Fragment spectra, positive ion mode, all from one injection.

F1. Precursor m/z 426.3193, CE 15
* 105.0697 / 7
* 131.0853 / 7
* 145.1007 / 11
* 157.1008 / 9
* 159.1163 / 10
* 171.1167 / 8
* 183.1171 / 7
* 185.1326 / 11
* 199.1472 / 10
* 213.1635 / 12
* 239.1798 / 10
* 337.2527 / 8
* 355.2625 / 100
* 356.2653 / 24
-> Level 3: C24H40O5 | [M+NH4]+ | cholic acid or isomer | CC(CCC(=O)O)C1CCC2C3C(O)CC4CC(O)CCC4(C)C3CC(O)C12C. Observed at 5.8 min.
Peaks: 105.0697 C8H9+; 131.0853 C10H11+; 145.1007 C11H13+; 157.1008 C12H13+; 159.1163 C12H15+; 171.1167 C13H15+; 183.1171 C14H15+; 185.1326 C14H17+; 199.1472 C15H19+; 213.1635 C16H21+; 337.2527 C24H33O+ (H11NO4 lost); 355.2625 C24H35O2+ (H9NO3 lost)

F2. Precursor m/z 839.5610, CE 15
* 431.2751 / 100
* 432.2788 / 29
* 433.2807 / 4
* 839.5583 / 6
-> The ion is C48H80NaO10+. Likely class: Steroids and steroid derivatives. Observed at 5.9 min.

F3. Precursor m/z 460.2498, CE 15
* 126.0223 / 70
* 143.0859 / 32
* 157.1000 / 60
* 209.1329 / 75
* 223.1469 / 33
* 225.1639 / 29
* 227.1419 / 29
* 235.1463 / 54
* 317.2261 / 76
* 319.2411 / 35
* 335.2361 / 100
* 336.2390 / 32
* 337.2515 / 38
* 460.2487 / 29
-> The ion is C26H38NO4S+. Another ion of the same compound would help confirm this. Observed at 6.0 min.
Peaks: 126.0223 C2H8NO3S+; 143.0859 C11H11+; 209.1329 C16H17+; 225.1639 C17H21+; 317.2261 C24H29+; 319.2411 C24H31+; 335.2361 C24H31O+; 337.2515 C24H33O+; 460.2487 C26H38NO4S+ (precursor)

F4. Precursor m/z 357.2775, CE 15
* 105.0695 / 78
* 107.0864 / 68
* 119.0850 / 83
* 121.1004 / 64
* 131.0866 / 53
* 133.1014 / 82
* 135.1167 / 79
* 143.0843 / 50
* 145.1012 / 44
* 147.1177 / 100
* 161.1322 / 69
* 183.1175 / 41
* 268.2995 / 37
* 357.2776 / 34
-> The ion is C24H37O2+. Observed at 7.4 min.
Peaks: 105.0695 C8H9+; 107.0864 C8H11+; 119.0850 C9H11+; 121.1004 C9H13+; 133.1014 C10H13+; 135.1167 C10H15+; 145.1012 C11H13+; 147.1177 C11H15+; 161.1322 C12H17+; 183.1175 C14H15+; 357.2776 C24H37O2+ (precursor)

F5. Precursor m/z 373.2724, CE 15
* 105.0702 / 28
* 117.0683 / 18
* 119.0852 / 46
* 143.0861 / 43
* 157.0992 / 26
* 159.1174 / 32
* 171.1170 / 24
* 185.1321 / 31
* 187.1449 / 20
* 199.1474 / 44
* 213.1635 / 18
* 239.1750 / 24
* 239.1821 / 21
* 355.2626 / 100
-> cholic acid, CC(CCC(=O)O)C1CCC2C3C(O)CC4CC(O)CCC4(C)C3CC(O)C12C or a close isomer (C24H40O5, [M+H-2H2O]+). Observed at 7.5 min.
Structure candidates for C24H40O5 [M+H-2H2O]+, most likely first: 0.28 cholic acid, CC(CCC(=O)O)C1CCC2C3C(O)CC4CC(O)CCC4(C)C3CC(O)C12C; 0.07 1,3,12-Trihydroxycholan-24-oic acid, CC(CCC(=O)O)C1CCC2C3CCC4CC(O)CC(O)C4(C)C3CC(O)C12C; 0.04 CC(CCC(=O)O)C1CC2C3C(O)CC4CC(O)CCC4(C)C3CC(O)C2(C)C1; 0.04 CC(CCC(=O)O)C1CCC2C3CCC4(O)CC(O)CCC4(C)C3CC(O)C12C; 0.04 Cygnocholic acid, CC(CCC(=O)O)C1CC(O)C2C3C(O)CC4CC(O)CCC4(C)C3CCC12C; 0.53 something else
Peaks: 105.0702 C8H9+; 119.0852 C9H11+; 143.0861 C11H11+; 159.1174 C12H15+; 171.1170 C13H15+; 185.1321 C14H17+; 199.1474 C15H19+; 213.1635 C16H21+; 355.2626 C24H35O2+ (H2O lost)

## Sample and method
Instrument: Waters SYNAPT G2-S
